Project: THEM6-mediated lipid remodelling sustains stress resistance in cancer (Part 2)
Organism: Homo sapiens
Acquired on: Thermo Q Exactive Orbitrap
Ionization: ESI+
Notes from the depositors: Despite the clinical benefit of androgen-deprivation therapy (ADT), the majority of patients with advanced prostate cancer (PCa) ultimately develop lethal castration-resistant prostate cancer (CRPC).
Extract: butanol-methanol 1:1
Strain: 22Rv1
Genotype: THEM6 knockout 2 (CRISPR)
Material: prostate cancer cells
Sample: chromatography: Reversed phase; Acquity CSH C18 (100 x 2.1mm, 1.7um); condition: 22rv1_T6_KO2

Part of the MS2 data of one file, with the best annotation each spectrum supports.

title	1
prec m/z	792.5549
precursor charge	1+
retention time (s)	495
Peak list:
86.0967 | 3;
184.0737 | 100 [C5H15NO4P+];
651.5333 | 2
Call: Ion formula probably C45H79NO8P+.

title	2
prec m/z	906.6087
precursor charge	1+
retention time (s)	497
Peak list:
86.0705 | 4;
101.0835 | 3;
341.3056 | 65 [C21H41O3+];
465.4391 | 4;
501.3525 | 3;
543.7811 | 4;
629.5516 | 100 [C41H73O4+];
786.5037 | 35
Call: The ion is C47H89NO13P+. Likely class: Glycerophospholipids. (p = 0.98)

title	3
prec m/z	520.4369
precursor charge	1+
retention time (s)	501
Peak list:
57.0703 | 13 [C4H9+];
85.1008 | 2;
102.1276 | 4;
117.1370 | 2;
177.0549 | 100 [C10H9O3+];
184.0733 | 19 [C9H12O4+•];
195.0656 | 6 [C10H11O4+];
197.1897 | 3;
233.1182 | 11 [C14H17O3+];
274.7032 | 2;
440.3110 | 2;
447.6739 | 3
Call: C32H58NO4+; most likely C32H54O4 as [M+NH4]+. No structure assigned. Likely class: Cinnamic acids and derivatives. (p = 0.98)

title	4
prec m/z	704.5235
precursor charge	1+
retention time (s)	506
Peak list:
181.8586 | 2;
184.0737 | 100 [C5H15NO4P+];
239.2373 | 2;
304.3808 | 2;
563.5044 | 55 [C36H67O4+]
Call: Level 4: C38H75NO8P+.

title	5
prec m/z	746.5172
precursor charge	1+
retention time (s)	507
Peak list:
86.0965 | 2;
184.0737 | 100 [C5H15NO4P+];
185.0772 | 2;
703.4669 | 3
Call: Precursor ion composition C43H73NO7P+; no structure assigned.

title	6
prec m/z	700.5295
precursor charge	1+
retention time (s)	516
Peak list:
69.0701 | 4;
76.9578 | 4;
81.0701 | 4 [C6H9+];
83.0857 | 7 [C6H11+];
95.0859 | 6 [C7H11+];
113.9673 | 4;
121.1018 | 4;
135.1172 | 4;
261.9368 | 4;
311.2583 | 100 [C19H35O3+];
337.2745 | 44 [C21H37O3+];
364.2603 | 16 [C18H39NO4P+];
365.3468 | 4;
390.2785 | 30 [C20H41NO4P+];
565.3011 | 5;
697.2711 | 4
Call: C39H75NO7P+; most likely C39H74NO7P as [M+H]+. No structure assigned. Likely class: Glycerophospholipids. (p = 0.96)

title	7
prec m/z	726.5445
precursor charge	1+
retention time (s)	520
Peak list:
53.0752 | 9;
76.9186 | 11;
81.0698 | 15 [C6H9+];
289.1568 | 13 [C14H26O4P+];
337.2747 | 100 [C21H37O3+];
339.2901 | 50 [C21H39O3+];
390.2780 | 21 [C20H41NO4P+];
425.9329 | 13;
442.2431 | 12;
499.1126 | 13;
573.4039 | 12
Call: The ion is C41H77NO7P+. Likely class: Glycerophospholipids. (p = 1.00)

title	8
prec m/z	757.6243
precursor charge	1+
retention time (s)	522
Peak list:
184.0736 | 100 [C5H15NO4P+]
Call: Lipid SM 38:2;O2 (C43H85N2O6P, [M+H]+); chains and positions are not fixed. (p = 0.94)
